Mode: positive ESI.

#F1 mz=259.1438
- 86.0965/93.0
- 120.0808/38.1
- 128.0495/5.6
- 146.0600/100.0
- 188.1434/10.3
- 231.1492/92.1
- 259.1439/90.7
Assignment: Ion formula C15H19N2O2+; adduct and structure open. (p = 0.99). RT 3.5 min.
Assigned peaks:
86.0965 C5H12N+
120.0808 C8H10N+
128.0495 C9H6N+
146.0600 C9H8NO+
188.1434 C13H18N+
231.1492 C14H19N2O+
259.1439 precursor

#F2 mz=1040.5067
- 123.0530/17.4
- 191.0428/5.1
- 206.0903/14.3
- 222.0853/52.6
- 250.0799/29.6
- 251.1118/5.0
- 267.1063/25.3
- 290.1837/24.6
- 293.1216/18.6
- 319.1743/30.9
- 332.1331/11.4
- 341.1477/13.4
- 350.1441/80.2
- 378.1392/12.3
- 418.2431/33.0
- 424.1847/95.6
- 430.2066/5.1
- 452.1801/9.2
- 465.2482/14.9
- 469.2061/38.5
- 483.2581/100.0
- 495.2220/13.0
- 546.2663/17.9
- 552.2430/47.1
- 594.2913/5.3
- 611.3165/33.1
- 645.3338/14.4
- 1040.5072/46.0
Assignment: Unassigned. RT 3.8 min.

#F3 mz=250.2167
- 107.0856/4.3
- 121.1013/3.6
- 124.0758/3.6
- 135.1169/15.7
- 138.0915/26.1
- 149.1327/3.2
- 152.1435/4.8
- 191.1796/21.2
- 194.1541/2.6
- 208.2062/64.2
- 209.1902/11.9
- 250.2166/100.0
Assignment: Ion formula C16H28NO+; adduct and structure open. (p = 0.99). RT 4.7 min.
Assigned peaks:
107.0856 C8H11+
121.1013 C9H13+
124.0758 C7H10NO+
135.1169 C10H15+
138.0915 C8H12NO+
149.1327 C11H17+
152.1435 C10H18N+
191.1796 C14H23+
194.1541 C12H20NO+
208.2062 C14H26N+
209.1902 C14H25O+
250.2166 precursor

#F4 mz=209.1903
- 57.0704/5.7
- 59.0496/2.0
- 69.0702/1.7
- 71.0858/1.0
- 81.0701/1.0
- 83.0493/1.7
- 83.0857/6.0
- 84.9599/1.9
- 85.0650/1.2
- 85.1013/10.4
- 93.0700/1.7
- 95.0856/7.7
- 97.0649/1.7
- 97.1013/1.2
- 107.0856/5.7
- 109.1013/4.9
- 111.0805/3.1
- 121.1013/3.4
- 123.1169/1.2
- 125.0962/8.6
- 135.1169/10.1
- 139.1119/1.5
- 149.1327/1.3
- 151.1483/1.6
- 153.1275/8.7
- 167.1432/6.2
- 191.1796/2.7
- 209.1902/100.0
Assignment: Ion formula C14H25O+; adduct and structure open. (p = 1.00). RT 4.7 min.
Assigned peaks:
57.0704 C4H9+
59.0496 C3H7O+
69.0702 C5H9+
71.0858 C5H11+
81.0701 C6H9+
83.0493 C5H7O+
83.0857 C6H11+
85.0650 C5H9O+
85.1013 C6H13+
93.0700 C7H9+
95.0856 C7H11+
97.0649 C6H9O+
97.1013 C7H13+
107.0856 C8H11+
109.1013 C8H13+
111.0805 C7H11O+
121.1013 C9H13+
123.1169 C9H15+
125.0962 C8H13O+
135.1169 C10H15+
139.1119 C9H15O+
149.1327 C11H17+
151.1483 C11H19+
153.1275 C10H17O+
167.1432 C11H19O+
191.1796 C14H23+
209.1902 precursor

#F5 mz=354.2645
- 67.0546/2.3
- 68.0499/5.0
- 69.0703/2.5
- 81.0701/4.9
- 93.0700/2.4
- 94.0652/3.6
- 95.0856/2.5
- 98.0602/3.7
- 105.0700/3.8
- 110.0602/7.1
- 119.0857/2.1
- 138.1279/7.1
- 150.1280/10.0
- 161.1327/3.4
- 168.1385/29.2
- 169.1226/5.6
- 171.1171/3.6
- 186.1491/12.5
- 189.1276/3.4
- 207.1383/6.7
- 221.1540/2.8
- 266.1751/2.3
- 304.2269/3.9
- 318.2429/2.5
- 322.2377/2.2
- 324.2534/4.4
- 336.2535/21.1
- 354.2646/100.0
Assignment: Ion formula C20H36NO4+; adduct and structure open. (p = 0.92). RT 5.1 min.
Assigned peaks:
67.0546 C5H7+
68.0499 C4H6N+
69.0703 C5H9+
81.0701 C6H9+
93.0700 C7H9+
94.0652 C6H8N+
95.0856 C7H11+
98.0602 C5H8NO+
105.0700 C8H9+
110.0602 C6H8NO+
119.0857 C9H11+
138.1279 C9H16N+
150.1280 C10H16N+
161.1327 C12H17+
168.1385 C10H18NO+
169.1226 C10H17O2+
171.1171 C13H15+
186.1491 C10H20NO2+
189.1276 C13H17O+
207.1383 C13H19O2+
221.1540 C14H21O2+
266.1751 C15H24NO3+
304.2269 C19H30NO2+
318.2429 C20H32NO2+
322.2377 C19H32NO3+
324.2534 C19H34NO3+
336.2535 C20H34NO3+
354.2646 precursor

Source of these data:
Species: Methylobacter tundripaludum
MS platform: Q-Exactive
Preparation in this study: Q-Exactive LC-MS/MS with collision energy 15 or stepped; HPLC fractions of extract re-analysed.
Method: stepped collision energy
Project: Methylobacter Natural Product Discovery
